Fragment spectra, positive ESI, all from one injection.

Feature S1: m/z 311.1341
183.0764 100 C8H11N2O3+ / 155.0815 76 C7H11N2O2+ / 248.1028 65 C12H14N3O3+ loss of CH5NO2 / 182.0922 37 C8H12N3O2+ / 294.1078 30 C13H16N3O5+ loss of NH3 / 70.0654 27 C4H8N+ / 86.0965 21 C5H12N+ / 89.0597 19 C4H9O2+ / 288.9279 14 / 84.0444 14 C4H6NO+ / 117.0546 14 C5H9O3+ / 99.0441 13 C5H7O2+ / 84.0808 12 C5H10N+ / 87.0440 12 C4H7O2+ / 152.1071 11 C9H14NO+ / 116.0706 9 C5H10NO2+ / 133.0859 8 / 287.9323 8 / 109.0761 8 C6H9N2+ / 73.0287 8 C3H5O2+ / 72.0810 7 C4H10N+ / 59.0496 7 C3H7O+ / 276.0965 6 C13H14N3O4+ loss of H2O + NH3 / 85.0286 6 C4H5O2+ / 120.0806 5 C8H10N+ / 69.0704 5 C5H9+ / 165.0660 5 C8H9N2O2+ / 230.0924 5 C12H12N3O2+ loss of CH7NO3 / 197.0557 5 C8H9N2O4+ / 129.1023 5 C6H13N2O+ / 254.0970 5 / 110.0713 4 / 184.0795 3 / 56.9654 3 / 136.0755 3 / 249.1061 3
Identity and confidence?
Level 4: C13H18N4O5 | [M+H]+. RT = 2.3 min

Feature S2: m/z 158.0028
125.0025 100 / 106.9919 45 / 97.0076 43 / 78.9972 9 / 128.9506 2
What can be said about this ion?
Unknown. RT = 2.4 min

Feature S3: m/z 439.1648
130.0651 100 C9H8N+ / 60.0448 50 C2H6NO+ / 227.0816 32 / 255.0763 27 / 262.1183 22 C13H16N3O3+ / 290.1128 20 C14H16N3O4+ / 175.0866 18 C10H11N2O+ / 157.0760 17 C10H9N2+ / 55.0183 14 C3H3O+ / 334.1215 12 C16H20N3O3S+ / 158.0601 10 C10H8NO+ / 273.0860 9 / 150.0584 8 C5H12NO2S+ / 132.0444 7 C8H6NO+ / 185.0709 7 / 272.1024 6 C14H14N3O3+ / 131.0816 6 C5H11N2O2+ / 124.0393 6 C6H6NO2+ / 104.0528 5 C4H10NS+ / 159.0917 5 C10H11N2+ / 245.0917 5 / 203.0814 5 C11H11N2O2+ / 133.0317 4 C5H9O2S+ / 131.0686 4 / 87.0554 3 / 244.1074 3 / 115.0503 3 / 70.0654 3 / 173.0713 3 / 132.0807 3 / 246.1235 3 / 217.0972 2 / 374.1160 2 / 86.0966 2 / 105.0656 2 / 148.0755 2
What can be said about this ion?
Ion C19H27N4O6S+, likely [M+H]+ of C19H26N4O6S; structure open. RT = 2.5 min.
Candidates for C19H26N4O6S [M+H]+, with the chance of each: 0.12 CSCCC(NC(=O)C(CC1(O)C=Nc2ccccc21)NC(=O)C(N)CO)C(=O)O (in silico); 0.88 other

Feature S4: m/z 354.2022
354.2015 100 C17H28N3O5+ precursor / 308.1961 64 C16H26N3O3+ loss of CH2O2 / 88.0757 15 C4H10NO+ / 84.0808 13 C5H10N+ / 214.1073 13 C10H16NO4+ / 70.0653 12 C4H8N+ / 124.0757 10 C7H10NO+ / 232.1174 7 C10H18NO5+ / 86.0964 7 C5H12N+ / 290.1858 5 C16H24N3O2+ loss of CH2O2 + H2O / 293.1854 5 C16H25N2O3+ loss of CH3NO2 / 272.1761 5 C16H22N3O+ loss of CH6O4 / 85.0285 5 C4H5O2+ / 110.0713 5 C5H8N3+ / 309.2024 5 / 292.1899 5 / 89.0596 4 / 116.0705 4 C5H10NO2+ / 213.1227 4 C10H17N2O3+ / 86.0601 4 C4H8NO+ / 250.0929 4 / 275.1753 4 C16H23N2O2+ loss of CH5NO3 / 274.1789 4 / 97.0282 4 C5H5O2+ / 136.0614 4 / 194.1176 3 C11H16NO2+ / 211.1438 3 C11H19N2O2+ / 55.0548 3 C4H7+ / 73.0287 3 C3H5O2+ / 112.0754 3 C6H10NO+ / 208.1331 2 / 136.0754 2 / 72.0810 2 / 120.0806 2 / 180.1014 2 / 310.2123 2
What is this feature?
C17H28N3O5+ fits the precursor and fragments; [M+H]+ of C17H27N3O5. Structure not assigned. RT = 2.5 min

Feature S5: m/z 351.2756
351.2752 100 C19H35N4O2+ precursor / 84.0808 16 C5H10N+ / 86.0965 15 C5H12N+ / 224.1759 9 C12H22N3O+ / 70.0654 9 C4H8N+ / 87.0441 7 C4H7O2+ / 120.0807 7 C8H10N+ / 130.0862 6 C6H12NO2+ / 222.1491 5 C13H20NO2+ / 136.0753 5 C8H10NO+ / 334.2485 5 C19H32N3O2+ loss of NH3 / 116.0708 3 C5H10NO2+ / 90.9766 3 / 140.0684 3 C5H8N4O+• / 72.0811 3 C4H10N+ / 128.1070 2 C7H14NO+ / 110.0713 2 C5H8N3+ / 204.1377 2 C13H18NO+ / 166.0858 2 C9H12NO2+ / 129.1020 2 C6H13N2O+ / 124.0756 2 C7H10NO+ / 84.0444 2 C4H6NO+ / 97.0760 2 C5H9N2+ / 207.1133 1 C11H15N2O2+ / 69.0701 1 C5H9+ / 60.0448 1 C2H6NO+ / 89.0597 1 / 233.1643 1 C14H21N2O+ / 72.0446 1 C3H6NO+ / 253.1295 1 / 193.0975 1 C10H13N2O2+ / 194.0813 1 / 85.0284 1 C4H5O2+ / 180.1014 1 C10H14NO2+ / 132.1017 1 C6H14NO2+ / 225.1796 1
Identity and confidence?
Formula only (level 4): C19H34N4O2, [M+H]+. RT = 2.5 min

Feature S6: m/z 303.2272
144.1383 100 C8H18NO+ / 144.1019 35 C7H14NO2+ / 159.0917 20 C10H11N2+ / 303.2271 16 C15H31N2O4+ precursor / 70.0654 12 C4H8N+ / 160.0953 7 / 126.1277 7 C8H16N+ / 285.1234 7 / 116.0706 6 C5H10NO2+ / 132.0808 5 C9H10N+ / 170.0600 5 / 114.0550 5 C5H8NO2+ / 286.1265 5 / 72.0810 4 C4H10N+ / 145.1417 4 / 86.0965 4 / 188.0707 3 / 84.0808 3 / 130.0650 3 / 88.0393 2 / 98.0964 2 / 171.0633 2
What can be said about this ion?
Ion C15H31N2O4+, likely [M+H]+ of C15H30N2O4; structure open. RT = 2.5 min

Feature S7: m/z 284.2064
89.0597 100 C4H9O2+ / 133.0859 49 / 117.0909 33 C6H13O2+ / 73.0650 28 C4H9O+ / 70.0654 25 / 267.1795 24 C12H27O6+ loss of NH3 / 86.0965 21 / 220.1083 17 / 114.0549 12 / 84.0809 11 / 239.1489 11 C10H23O6+ loss of C2H7N / 72.0811 10 / 167.0449 10 / 170.0599 9 / 177.1123 9 / 161.1173 7 / 130.0653 6 / 116.0705 6 / 249.1588 6 / 90.0630 6 / 69.0702 6 C5H9+ / 110.0713 6 / 266.1133 6 / 84.0445 5 / 156.0772 5 / 57.0704 5 C4H9+ / 214.0979 4 / 95.0854 4 C7H11+ / 134.0886 4 / 81.0701 4 C6H9+ / 71.0858 4 C5H11+ / 83.0856 4 C6H11+ / 74.0602 4 / 144.0808 4 / 55.0548 3 / 85.0286 3
Which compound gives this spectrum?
Ion formula C12H30NO6+; adduct and structure open. RT = 2.5 min

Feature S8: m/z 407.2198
85.0285 100 C4H5O2+ / 407.2213 68 C18H35N2O6S+ precursor / 227.1277 36 C12H19O4+ / 125.0960 21 C8H13O+ / 60.0812 12 C3H10N+ / 144.1018 11 C7H14NO2+ / 130.0862 8 C6H12NO2+ / 143.1066 7 C8H15O2+ / 86.0965 5 C5H12N+ / 323.1961 4 C17H27N2O4+ loss of CH8O2S / 286.2006 3 / 103.1229 3 / 84.0808 2
What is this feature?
Ion C18H35N2O6S+, likely [M+H]+ of C18H34N2O6S; structure open. RT = 2.6 min.
Candidates for C18H34N2O6S [M+H]+, with the chance of each: 0.19 CCCCCC(CC(=O)OC(CC(=O)[O-])C[N+](C)(C)C)SCC(N)C(=O)O (in silico); 0.81 other

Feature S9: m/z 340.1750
85.0285 100 C4H5O2+ / 340.1755 47 C17H26NO6+ precursor / 133.0647 34 C9H9O+ / 161.0597 21 C10H9O2+ / 105.0698 15 C8H9+ / 60.0812 8 C3H10N+ / 151.0753 7 C9H11O2+ / 119.0491 6 C8H7O+ / 144.1019 5 C7H14NO2+ / 235.0964 4 C13H15O4+ / 281.1012 4 C14H17O6+ loss of C3H9N / 179.0701 4 C10H11O3+ / 263.0911 3 / 89.0597 3 / 120.0808 3 / 91.0542 2 / 79.0543 2 / 70.0653 2
What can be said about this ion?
Ion formula C17H26NO6+; adduct and structure open. RT = 2.6 min

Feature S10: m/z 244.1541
85.0284 100 C4H5O2+ / 244.1540 35 C12H22NO4+ precursor / 144.1019 29 C7H14NO2+ / 86.0964 26 C5H12N+ / 185.0807 12 C9H13O4+ loss of C3H9N / 98.0964 11 C6H12N+ / 60.0812 10 C3H10N+ / 116.1069 9 C6H14NO+ / 100.1120 5 C6H14N+ / 84.0808 5 C5H10N+ / 70.0654 4 / 88.0393 3 / 102.0913 2 / 217.0748 2 / 72.0810 2 / 83.0493 2 / 129.1022 2
What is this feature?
[M+H]+ of CAR 5:1, C12H21NO4 (rule-based lipid annotation). RT = 2.7 min

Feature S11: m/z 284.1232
284.1234 100 C12H18N3O5+ precursor / 197.0918 84 C9H13N2O3+ loss of C3H5NO2 / 179.0813 52 C9H11N2O2+ / 216.0331 41 / 238.1183 29 C11H16N3O3+ loss of CH2O2 / 151.0865 21 C8H11N2O+ / 262.0381 19 / 234.0435 19 / 155.0450 18 C6H7N2O3+ / 137.0344 16 C6H5N2O2+ / 123.0915 14 C7H11N2+ / 266.1129 14 C12H16N3O4+ loss of H2O / 222.1236 10 C11H16N3O2+ loss of CH2O3 / 89.0596 9 C4H9O2+ / 280.0486 6 / 165.0658 6 C8H9N2O2+ / 220.1078 4 C11H14N3O2+ loss of CH2O2 + H2O / 133.0857 3 / 183.0762 3 / 198.0955 3 / 60.0447 3 / 137.0704 3 / 86.0964 3 / 109.0396 2 / 194.0925 2 / 178.0610 2 / 196.0715 2 / 180.0860 2 / 224.0665 2
Identity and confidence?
Ion C12H18N3O5+, likely [M+H]+ of C12H17N3O5; structure open. RT = 2.7 min

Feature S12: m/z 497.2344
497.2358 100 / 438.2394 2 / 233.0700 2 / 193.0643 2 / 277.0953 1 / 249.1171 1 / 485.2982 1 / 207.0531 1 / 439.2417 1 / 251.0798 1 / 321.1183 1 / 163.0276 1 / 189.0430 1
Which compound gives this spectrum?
Not annotated. RT = 2.7 min

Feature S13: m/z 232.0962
186.0913 100 C12H12NO+ loss of CH2O2 / 86.0965 29 / 208.9550 27 / 84.9597 13 / 72.0810 13 / 160.1331 8 / 204.9331 7 / 187.0949 7 / 70.0654 7 C4H8N+ / 176.9384 6 / 120.0808 6 C8H10N+ / 56.9652 6 / 84.0808 6 C5H10N+ / 232.0956 6 C13H14NO3+ precursor / 131.0490 5 C9H7O+ / 214.1789 5 / 226.9654 5 / 69.0701 5 C5H9+ / 158.9280 4 / 184.0759 4 C12H10NO+ loss of CH4O2 / 130.0653 4 C9H8N+ / 91.0542 4 / 103.0542 4 / 214.1424 3 / 157.1332 3 / 107.0493 3 / 204.1012 3 / 85.0284 3 / 81.0699 3 / 221.1048 3 / 84.0444 3 / 129.1020 3 / 102.9701 3 / 190.9447 2 / 55.0547 2 / 124.0754 2
Best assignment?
Ion formula C13H14NO3+; adduct and structure open. RT = 2.8 min.
Candidates for C13H13NO3 [M+H]+, with the chance of each: 0.14 O=C(O)C(Cc1ccccc1)N1CC=CC1=O (in silico); 0.10 2-(furan-2-ylamino)-3-phenylpropanoic acid, O=C(O)C(Cc1ccccc1)Nc1ccco1; 0.76 other

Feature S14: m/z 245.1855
86.0965 100 C5H12N+ / 72.0810 56 C4H10N+ / 146.1175 33 C7H16NO2+ loss of C5H9NO / 88.0393 18 C3H6NO2+ / 70.0654 10 C4H8N+ / 85.0285 8 C4H5O2+ / 84.0808 7 C5H10N+ / 144.1017 7 C7H14NO2+ / 245.1857 6 C12H25N2O3+ precursor / 120.0808 5 C8H10N+ / 69.0702 5 C5H9+ / 132.1019 5 C6H14NO2+ / 172.9427 4 / 162.1127 4 / 56.9653 4 / 55.0547 4 / 190.9531 3 / 121.1013 3 / 60.0812 3 / 129.1020 3 / 124.0758 3 / 87.0997 3 / 81.0701 3 / 172.0874 3 / 214.1164 3 / 67.0545 2 / 213.0707 2 / 93.0699 2 / 199.1806 2 / 95.0854 2
Which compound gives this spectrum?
Ion C12H25N2O3+, likely [M+H]+ of C12H24N2O3; structure open. Likely class: Carboxylic acids and derivatives. RT = 2.8 min

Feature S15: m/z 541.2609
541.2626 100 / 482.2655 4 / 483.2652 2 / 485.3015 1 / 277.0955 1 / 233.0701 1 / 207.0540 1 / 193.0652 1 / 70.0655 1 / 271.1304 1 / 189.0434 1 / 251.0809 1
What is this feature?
No annotation. RT = 2.9 min

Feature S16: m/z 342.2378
70.0654 100 C4H8N+ / 229.1546 94 C11H21N2O3+ / 86.0965 25 C5H12N+ / 183.1491 22 C10H19N2O+ / 211.1440 14 C11H19N2O2+ / 342.2385 12 C17H32N3O4+ precursor / 84.0808 8 C5H10N+ / 131.0702 7 / 85.0285 6 / 230.1580 6 / 103.0389 5 / 98.0600 3 C5H8NO+ / 89.0596 3 / 135.0804 2 / 132.1019 2 C6H14NO2+ / 116.0706 2 C5H10NO2+
What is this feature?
C17H31N3O4, seen as [M+H]+. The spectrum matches diprotin A, CCC(C)C(N)C(=O)N1CCCC1C(=O)NC(C(=O)O)C(C)CC (MSI level 2). Isomers are not excluded. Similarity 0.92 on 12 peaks. RT = 2.9 min

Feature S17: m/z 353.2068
126.0549 100 C6H8NO2+ / 353.2071 79 C18H29N2O5+ precursor / 86.0965 75 C5H12N+ / 335.1966 41 C18H27N2O4+ loss of H2O / 132.1019 22 C6H14NO2+ / 108.0443 15 C6H6NO+ / 70.0654 13 C4H8N+ / 140.1069 13 C8H14NO+ / 69.0702 12 C5H9+ / 84.0809 12 C5H10N+ / 182.1540 11 C11H20NO+ / 89.0598 8 / 194.1169 8 C11H16NO2+ / 130.0861 7 C6H12NO2+ / 148.1118 7 C10H14N+ / 116.0705 7 C5H10NO2+ / 173.0085 7 / 193.1341 5 C11H17N2O+ / 278.1365 5 / 160.0008 4 / 85.0284 4 C4H5O2+ / 124.0759 4 C7H10NO+ / 195.0221 4 / 110.0711 4 / 72.0810 4 C4H10N+ / 293.1359 4 / 120.0807 4 / 208.0298 4 / 97.0647 4 / 222.1132 4 / 228.1597 4 / 200.1640 3 / 133.0855 3 / 186.0166 3 / 336.1985 3 / 289.1911 3
Best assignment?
C18H29N2O5+ fits the precursor and fragments; [M+H]+ of C18H28N2O5. Structure not assigned. RT = 2.9 min

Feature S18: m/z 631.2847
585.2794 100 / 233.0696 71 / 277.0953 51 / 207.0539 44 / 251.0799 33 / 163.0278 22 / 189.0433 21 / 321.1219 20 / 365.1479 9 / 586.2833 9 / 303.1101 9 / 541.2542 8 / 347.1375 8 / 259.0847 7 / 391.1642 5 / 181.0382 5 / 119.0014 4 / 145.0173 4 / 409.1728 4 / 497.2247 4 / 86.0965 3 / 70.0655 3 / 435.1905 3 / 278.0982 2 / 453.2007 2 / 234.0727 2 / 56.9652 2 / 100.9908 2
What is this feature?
Not annotated. RT = 3.0 min

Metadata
Organism: Homo sapiens
Mass spectrometer: Q Exactive
Study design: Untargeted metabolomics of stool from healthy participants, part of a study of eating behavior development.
Sample metadata: clinical group: healthy; material: stool; extract: ethanol-water (9:1); method: C18 RP-UHPLC, Q Exactive, positive mode
Data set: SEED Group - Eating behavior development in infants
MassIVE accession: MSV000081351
